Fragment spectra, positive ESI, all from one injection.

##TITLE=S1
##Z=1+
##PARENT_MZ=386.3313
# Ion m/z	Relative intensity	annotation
109.0983	7
266.2835	24	C18H36N+
284.2897	7
285.2990	8
308.2962	9	C20H38NO+
326.3052	100	C20H40NO2+
327.3070	17
368.3159	40	C22H42NO3+
369.3208	6
386.3260	10	C22H44NO4+ (precursor)
Interpretation: Composition C22H44NO4+; not identified further. Likely class: Carboxylic acids and derivatives. Confidence 1.00. Observed at 9.2 min.

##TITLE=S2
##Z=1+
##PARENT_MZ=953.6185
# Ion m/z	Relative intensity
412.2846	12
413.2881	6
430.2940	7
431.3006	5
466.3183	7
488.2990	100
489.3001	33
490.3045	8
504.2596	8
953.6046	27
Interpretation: Composition C52H86N2NaO12+; not identified further. Likely class: Steroids and steroid derivatives. Confidence 1.00. Observed at 4.2 min.
Chance of each structure for C26H43NO6 [2M+Na]+: glycocholic acid, CC(CCC(=O)NCC(=O)O)C1CCC2C3C(O)CC4CC(O)CCC4(C)C3CC(O)C12C 30% | not listed 70%

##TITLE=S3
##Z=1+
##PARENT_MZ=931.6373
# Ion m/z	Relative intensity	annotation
337.2537	25	C24H33O+
338.2571	5
412.2858	100
413.2885	26
430.2955	26	C26H40NO4+
431.2990	9
448.3058	11	C26H42NO5+
466.3170	60	C26H44NO6+
467.3206	19
931.6257	30	C52H87N2O12+ (precursor)
Interpretation: Composition C52H87N2O12+; not identified further. Likely class: Steroids and steroid derivatives. Confidence 1.00. Observed at 4.2 min.
Chance of each structure for C26H43NO6 [2M+H]+: glycocholic acid, CC(CCC(=O)NCC(=O)O)C1CCC2C3C(O)CC4CC(O)CCC4(C)C3CC(O)C12C 30% | not listed 70%

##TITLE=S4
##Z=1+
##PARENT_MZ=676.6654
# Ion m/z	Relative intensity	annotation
155.1285	8
252.2731	10
264.2713	100	C18H34N+
265.2737	20
282.2751	12
282.3034	11
389.2709	11
391.2884	11
658.6481	35	C44H84NO2+
659.6523	12
Interpretation: Lipid Cer 44:2;O2 (C44H85NO3, [M+H]+); chains and positions are not fixed. Confidence 1.00. Observed at 13.8 min.

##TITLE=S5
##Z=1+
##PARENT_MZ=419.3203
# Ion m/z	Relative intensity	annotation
127.1490	16	C9H19+
149.0237	100	C8H5O3+
150.0259	8
167.0347	9	C8H7O4+
293.1774	12	C17H25O4+
294.1935	5
301.2856	4	C22H37+
403.3748	14
404.3810	6
419.3220	6
Interpretation: C26H43O4+; most likely C26H42O4 as [M+H]+. No structure assigned. Likely class: Benzene and substituted derivatives. Confidence 0.97. Observed at 11.8 min.
Chance of each structure for C26H42O4 [M+H]+: Diisononyl phthalate, CC(C)CCCCCCOC(=O)c1ccccc1C(=O)OCCCCCCC(C)C 26% | Bis(3,5,5-trimethylhexyl) phthalate, CC(CCOC(=O)c1ccccc1C(=O)OCCC(C)CC(C)(C)C)CC(C)(C)C 11% | Di(2,6-dimethyl-4-heptyl) phthalate, CC(C)CC(CC(C)C)OC(=O)c1ccccc1C(=O)OC(CC(C)C)CC(C)C 9% | bis(2,6-dimethylheptan-2-yl) benzene-1,2-dicarboxylate, CC(C)CCCC(C)(C)OC(=O)c1ccccc1C(=O)OC(C)(C)CCCC(C)C 4% | bis(7-methyloctan-2-yl) benzene-1,2-dicarboxylate, CC(C)CCCCC(C)OC(=O)c1ccccc1C(=O)OC(C)CCCCC(C)C 3% | not listed 47%

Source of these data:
Species: Cyanobacteria
MS platform: maXis
Preparation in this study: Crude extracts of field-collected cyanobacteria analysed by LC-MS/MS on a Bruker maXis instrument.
This injection: material: field-collected marine cyanobacteria crude extract; method: maXis LC-MS/MS
Data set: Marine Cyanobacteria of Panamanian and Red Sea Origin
